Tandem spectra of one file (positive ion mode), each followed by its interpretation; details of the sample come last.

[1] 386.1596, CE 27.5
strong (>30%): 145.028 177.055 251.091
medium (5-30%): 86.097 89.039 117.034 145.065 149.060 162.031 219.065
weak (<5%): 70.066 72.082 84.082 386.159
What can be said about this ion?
The ion is C21H24NO6+.
Assigned peaks: 386.159 = precursor | 251.091 = C13H15O5+ | 219.065 = C12H11O4+ | 177.055 = C10H9O3+ | 149.060 = C9H9O2+ | 145.065 = C10H9O+ | 145.028 = C9H5O2+ | 117.034 = C8H5O+ | 89.039 = C7H5+ | 86.097 = C5H12N+ | 70.066 = C4H8N+

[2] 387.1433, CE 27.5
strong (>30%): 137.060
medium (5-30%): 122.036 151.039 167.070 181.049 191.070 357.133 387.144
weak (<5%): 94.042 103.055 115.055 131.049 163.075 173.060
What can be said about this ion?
The ion is C21H23O7+.
Assigned peaks: 387.144 = precursor | 357.133 = C20H21O6+ | 191.070 = C11H11O3+ | 181.049 = C9H9O4+ | 167.070 = C9H11O3+ | 151.039 = C8H7O3+ | 137.060 = C8H9O2+

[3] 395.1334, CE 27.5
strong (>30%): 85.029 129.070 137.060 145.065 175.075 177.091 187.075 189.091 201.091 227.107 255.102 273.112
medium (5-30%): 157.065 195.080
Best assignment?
The ion is C19H23O9+.
Assigned peaks: 273.112 = C16H17O4+ | 255.102 = C16H15O3+ | 227.107 = C15H15O2+ | 201.091 = C13H13O2+ | 195.080 = C14H11O+ | 189.091 = C12H13O2+ | 187.075 = C12H11O2+ | 177.091 = C11H13O2+ | 175.075 = C11H11O2+ | 157.065 = C11H9O+ | 145.065 = C10H9O+ | 137.060 = C8H9O2+ | 129.070 = C10H9+ | 85.029 = C4H5O2+

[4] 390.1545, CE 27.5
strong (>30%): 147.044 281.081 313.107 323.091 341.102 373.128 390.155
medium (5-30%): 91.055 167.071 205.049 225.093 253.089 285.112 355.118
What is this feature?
The ion is C20H24NO7+.
Assigned peaks: 390.155 = precursor | 373.128 = C20H21O7+ | 355.118 = C20H19O6+ | 341.102 = C19H17O6+ | 323.091 = C19H15O5+ | 313.107 = C18H17O5+ | 285.112 = C17H17O4+ | 281.081 = C17H13O4+ | 253.089 = C19H11N+• | 205.049 = C11H9O4+ | 167.071 = C9H11O3+ | 147.044 = C9H7O2+ | 91.055 = C7H7+

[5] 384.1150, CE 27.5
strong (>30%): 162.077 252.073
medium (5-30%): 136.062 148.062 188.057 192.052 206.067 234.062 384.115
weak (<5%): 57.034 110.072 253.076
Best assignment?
C14H17N5O8, seen as [M+H]+. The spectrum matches S-N6-succinyladenosine, O=C(O)CC(Nc1ncnc2c1ncn2C1OC(CO)C(O)C1O)C(=O)O (MSI level 2). Class: Nucleosides, nucleotides, and analogues > Purine nucleosides.
Assigned peaks: 384.115 = precursor | 252.073 = C9H10N5O4+ | 206.067 = C8H8N5O2+ | 192.052 = C7H6N5O2+ | 188.057 = C8H6N5O+ | 162.077 = C7H8N5+ | 148.062 = C6H6N5+ | 136.062 = C5H6N5+ protonated adenine | 57.034 = C3H5O+

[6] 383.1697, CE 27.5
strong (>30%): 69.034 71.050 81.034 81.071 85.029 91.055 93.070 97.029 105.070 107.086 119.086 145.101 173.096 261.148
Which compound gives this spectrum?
The ion is C19H27O8+.
Assigned peaks: 261.148 = C16H21O3+ | 173.096 = C12H13O+ | 145.101 = C11H13+ | 119.086 = C9H11+ | 107.086 = C8H11+ | 105.070 = C8H9+ | 97.029 = C5H5O2+ | 93.070 = C7H9+ | 91.055 = C7H7+ | 85.029 = C4H5O2+ | 81.071 = C6H9+ | 81.034 = C5H5O+ | 71.050 = C4H7O+ | 69.034 = C4H5O+

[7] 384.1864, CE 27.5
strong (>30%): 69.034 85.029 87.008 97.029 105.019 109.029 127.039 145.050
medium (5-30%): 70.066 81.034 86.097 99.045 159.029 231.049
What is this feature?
Likely formula C15H26O10 ([M+NH4]+, ion C15H30NO10+). Class: Organooxygen compounds.
Candidates for C15H26O10 [M+NH4]+, with the chance of each: 0.19 CCCCOCCOC1OC(COC(=O)CC(=O)O)C(O)C(O)C1O (in silico) | 0.81 other
Assigned peaks: 159.029 = C6H7O5+ | 145.050 = C6H9O4+ | 127.039 = C6H7O3+ | 109.029 = C6H5O2+ | 105.019 = C3H5O4+ | 99.045 = C5H7O2+ | 97.029 = C5H5O2+ | 87.008 = C3H3O3+ | 85.029 = C4H5O2+ | 81.034 = C5H5O+ | 69.034 = C4H5O+

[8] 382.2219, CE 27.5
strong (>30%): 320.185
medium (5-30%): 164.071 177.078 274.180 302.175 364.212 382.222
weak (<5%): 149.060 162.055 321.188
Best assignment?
The ion is C20H32NO6+.
Assigned peaks: 382.222 = precursor | 364.212 = C20H30NO5+ | 320.185 = C18H26NO4+ | 302.175 = C18H24NO3+ | 274.180 = C17H24NO2+ | 177.078 = C10H11NO2+• | 164.071 = C9H10NO2+

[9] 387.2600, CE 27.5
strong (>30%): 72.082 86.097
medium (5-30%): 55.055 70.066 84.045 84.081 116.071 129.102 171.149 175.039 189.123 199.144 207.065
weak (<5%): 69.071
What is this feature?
Likely formula C18H34N4O5 ([M+H]+, ion C18H35N4O5+). Class: Polypeptides.
Assigned peaks: 207.065 = C11H11O4+ | 199.144 = C10H19N2O2+ | 189.123 = C8H17N2O3+ | 175.039 = C10H7O3+ | 171.149 = C9H19N2O+ | 129.102 = C6H13N2O+ | 116.071 = C5H10NO2+ | 86.097 = C5H12N+ | 84.081 = C5H10N+ | 84.045 = C4H6NO+ | 72.082 = C4H10N+ | 70.066 = C4H8N+ | 69.071 = C5H9+ | 55.055 = C4H7+

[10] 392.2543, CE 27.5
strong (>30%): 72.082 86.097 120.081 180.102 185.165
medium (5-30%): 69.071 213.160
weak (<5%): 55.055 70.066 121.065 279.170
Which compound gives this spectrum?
Likely formula C21H33N3O4 ([M+H]+, ion C21H34N3O4+). Class: Polypeptides.
Assigned peaks: 279.170 = C15H23N2O3+ | 213.160 = C11H21N2O2+ | 185.165 = C10H21N2O+ | 180.102 = C10H14NO2+ | 120.081 = C8H10N+ | 86.097 = C5H12N+ | 72.082 = C4H10N+ | 69.071 = C5H9+

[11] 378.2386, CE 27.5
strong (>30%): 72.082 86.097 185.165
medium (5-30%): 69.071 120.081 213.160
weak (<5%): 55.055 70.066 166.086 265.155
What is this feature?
Likely formula C20H31N3O4 ([M+H]+, ion C20H32N3O4+). Class: Polypeptides.
Candidates for C20H31N3O4 [M+H]+, with the chance of each: 0.44 Ile-Val-Phe, CCC(C)C(N)C(=O)NC(C(=O)NC(Cc1ccccc1)C(=O)O)C(C)C | 0.04 Leu-Val-Phe, CC(C)CC(N)C(=O)NC(C(=O)NC(Cc1ccccc1)C(=O)O)C(C)C | 0.03 Val-Ile-Phe, CCC(C)C(NC(=O)C(N)C(C)C)C(=O)NC(Cc1ccccc1)C(=O)O | 0.49 other
Assigned peaks: 265.155 = C14H21N2O3+ | 213.160 = C11H21N2O2+ | 185.165 = C10H21N2O+ | 166.086 = C9H12NO2+ | 120.081 = C8H10N+ | 86.097 = C5H12N+ | 72.082 = C4H10N+ | 69.071 = C5H9+ | 55.055 = C4H7+

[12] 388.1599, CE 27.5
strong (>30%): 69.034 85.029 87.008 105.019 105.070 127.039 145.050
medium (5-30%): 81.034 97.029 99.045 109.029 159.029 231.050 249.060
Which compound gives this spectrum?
Likely formula C17H22O9 ([M+NH4]+, ion C17H26NO9+). Class: Organooxygen compounds.
Candidates for C17H22O9 [M+NH4]+, with the chance of each: 0.15 O=C(O)CC(=O)OCC1OC(OCCc2ccccc2)C(O)C(O)C1O (in silico) | 0.85 other
Assigned peaks: 249.060 = C9H13O8+ | 231.050 = C9H11O7+ | 159.029 = C6H7O5+ | 145.050 = C6H9O4+ | 127.039 = C6H7O3+ | 109.029 = C6H5O2+ | 105.070 = C8H9+ | 105.019 = C3H5O4+ | 99.045 = C5H7O2+ | 97.029 = C5H5O2+ | 87.008 = C3H3O3+ | 85.029 = C4H5O2+ | 81.034 = C5H5O+ | 69.034 = C4H5O+

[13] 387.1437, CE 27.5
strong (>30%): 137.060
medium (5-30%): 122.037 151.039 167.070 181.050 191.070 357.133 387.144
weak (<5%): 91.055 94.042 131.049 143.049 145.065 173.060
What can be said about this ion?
The ion is C21H23O7+.
Assigned peaks: 387.144 = precursor | 357.133 = C20H21O6+ | 191.070 = C11H11O3+ | 181.050 = C9H9O4+ | 167.070 = C9H11O3+ | 151.039 = C8H7O3+ | 137.060 = C8H9O2+

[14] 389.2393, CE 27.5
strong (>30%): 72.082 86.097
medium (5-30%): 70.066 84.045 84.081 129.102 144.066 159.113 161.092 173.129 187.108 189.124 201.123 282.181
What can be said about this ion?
Likely formula C17H32N4O6 ([M+H]+, ion C17H33N4O6+).
Candidates for C17H32N4O6 [M+H]+, with the chance of each: 0.13 CC(C)CC(N)C(=O)NC(CO)C(=O)NC(C(=O)NC(C)C(=O)O)C(C)C (in silico) | 0.87 other
Assigned peaks: 282.181 = C14H24N3O3+ | 201.123 = C9H17N2O3+ | 189.124 = C8H17N2O3+ | 187.108 = C8H15N2O3+ | 173.129 = C8H17N2O2+ | 161.092 = C6H13N2O3+ | 159.113 = C7H15N2O2+ | 144.066 = C6H10NO3+ | 129.102 = C6H13N2O+ | 86.097 = C5H12N+ | 84.081 = C5H10N+ | 84.045 = C4H6NO+ | 72.082 = C4H10N+ | 70.066 = C4H8N+

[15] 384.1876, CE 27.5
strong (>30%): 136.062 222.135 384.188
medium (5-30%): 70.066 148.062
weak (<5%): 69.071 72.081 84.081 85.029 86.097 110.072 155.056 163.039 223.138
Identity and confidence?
Likely formula C16H25N5O6 ([M+H]+, ion C16H26N5O6+).
Candidates for C16H25N5O6 [M+H]+, with the chance of each: 0.22 Dihydrozeatin O-Glucoside, CC(CCNc1ncnc2[nH]cnc12)COC1OC(CO)C(O)C(O)C1O | 0.20 Dihydrozeatin-9-glucoside, CC(CO)CCNc1ncnc2c1ncn2C1OC(CO)C(O)C(O)C1O | 0.19 dihydrozeatin-7-N-glucose, CC(CO)CCNc1ncnc2ncn(C3OC(CO)C(O)C(O)C3O)c12 | 0.39 other
Assigned peaks: 384.188 = precursor | 222.135 = C10H16N5O+ | 136.062 = C5H6N5+ | 84.081 = C5H10N+ | 70.066 = C4H8N+

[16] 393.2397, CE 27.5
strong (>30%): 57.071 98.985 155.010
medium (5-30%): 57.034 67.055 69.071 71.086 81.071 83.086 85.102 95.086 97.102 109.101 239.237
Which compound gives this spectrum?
The ion is C19H38O6P+. Class: Glycerophospholipids.
Candidates for C19H37O6P [M+H]+, with the chance of each: 0.30 CPA(16:0/0:0), CCCCCCCCCCCCCCCC(=O)OCC1COP(=O)(O)O1 | 0.70 other
Assigned peaks: 239.237 = C16H31O+ | 155.010 = C3H8O5P+ | 109.101 = C8H13+ | 98.985 = H4O4P+ | 97.102 = C7H13+ | 95.086 = C7H11+ | 85.102 = C6H13+ | 83.086 = C6H11+ | 81.071 = C6H9+ | 71.086 = C5H11+ | 69.071 = C5H9+ | 67.055 = C5H7+ | 57.071 = C4H9+ | 57.034 = C3H5O+

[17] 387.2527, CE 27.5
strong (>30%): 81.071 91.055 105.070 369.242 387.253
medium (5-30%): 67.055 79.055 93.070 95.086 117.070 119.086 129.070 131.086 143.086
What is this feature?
The ion is C24H35O4+.
Assigned peaks: 387.253 = precursor | 369.242 = C24H33O3+ | 143.086 = C11H11+ | 131.086 = C10H11+ | 129.070 = C10H9+ | 119.086 = C9H11+ | 117.070 = C9H9+ | 105.070 = C8H9+ | 95.086 = C7H11+ | 93.070 = C7H9+ | 91.055 = C7H7+ | 81.071 = C6H9+ | 79.055 = C6H7+ | 67.055 = C5H7+

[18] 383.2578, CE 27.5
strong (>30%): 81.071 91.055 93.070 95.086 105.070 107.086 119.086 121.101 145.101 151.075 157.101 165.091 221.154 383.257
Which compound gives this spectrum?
Likely formula C25H34O3 ([M+H]+, ion C25H35O3+). Class: Prenol lipids.
Candidates for C25H34O3 [M+H]+, with the chance of each: 0.25 5,6-epoxy-3-hydroxy-5,6-dihydro-12'-apo-beta-caroten-12'-al, CC(C=O)=CC=CC=C(C)C=CC=C(C)C=CC12OC1(C)CC(O)CC2(C)C | 0.04 CC(C=O)=CC=CC=C(C)C=CC=C(C)C=C=C1C(C)(C)CC(O)CC1(C)O | 0.03 CC(C=CC=C(C)C=CC1=C(C)C(=O)C(O)CC1(C)C)=CC=CC=C(C)CO (in silico) | 0.68 other
Assigned peaks: 383.257 = precursor | 221.154 = C14H21O2+ | 165.091 = C10H13O2+ | 157.101 = C12H13+ | 151.075 = C9H11O2+ | 145.101 = C11H13+ | 121.101 = C9H13+ | 119.086 = C9H11+ | 107.086 = C8H11+ | 105.070 = C8H9+ | 95.086 = C7H11+ | 93.070 = C7H9+ | 91.055 = C7H7+ | 81.071 = C6H9+

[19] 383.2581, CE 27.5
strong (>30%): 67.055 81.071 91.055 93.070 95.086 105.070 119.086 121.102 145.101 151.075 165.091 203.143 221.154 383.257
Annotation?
Likely formula C25H34O3 ([M+H]+, ion C25H35O3+). Class: Prenol lipids.
Candidates for C25H34O3 [M+H]+, with the chance of each: 0.25 5,6-epoxy-3-hydroxy-5,6-dihydro-12'-apo-beta-caroten-12'-al, CC(C=O)=CC=CC=C(C)C=CC=C(C)C=CC12OC1(C)CC(O)CC2(C)C | 0.04 CC(C=O)=CC=CC=C(C)C=CC=C(C)C=C=C1C(C)(C)CC(O)CC1(C)O | 0.03 CC(C=CC=C(C)C=CC1=C(C)C(=O)C(O)CC1(C)C)=CC=CC=C(C)CO (in silico) | 0.68 other
Assigned peaks: 383.257 = precursor | 221.154 = C14H21O2+ | 203.143 = C14H19O+ | 165.091 = C10H13O2+ | 151.075 = C9H11O2+ | 145.101 = C11H13+ | 121.102 = C9H13+ | 119.086 = C9H11+ | 105.070 = C8H9+ | 95.086 = C7H11+ | 93.070 = C7H9+ | 91.055 = C7H7+ | 81.071 = C6H9+ | 67.055 = C5H7+

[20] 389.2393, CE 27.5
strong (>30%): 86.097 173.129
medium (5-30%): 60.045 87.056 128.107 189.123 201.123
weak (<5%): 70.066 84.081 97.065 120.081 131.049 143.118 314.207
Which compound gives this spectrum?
Likely formula C17H32N4O6 ([M+H]+, ion C17H33N4O6+). Class: Polypeptides.
Candidates for C17H32N4O6 [M+H]+, with the chance of each: 0.12 CC(C)CC(NC(=O)C(N)CO)C(=O)NC(CC(C)C)C(=O)NCC(=O)O (in silico) | 0.03 CCC(C)C(NC(=O)C(N)CO)C(=O)NC(CC(C)C)C(=O)NCC(=O)O (in silico) | 0.85 other
Assigned peaks: 201.123 = C9H17N2O3+ | 189.123 = C8H17N2O3+ | 173.129 = C8H17N2O2+ | 128.107 = C7H14NO+ | 87.056 = C3H7N2O+ | 86.097 = C5H12N+ | 70.066 = C4H8N+ | 60.045 = C2H6NO+

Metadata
Species named by the depositors: Portulaca oleracea
Mass spectrometer: Q Exactive
Data set: Reference metabolome of Portulaca oleracea, several tissues, redundant spectra removed
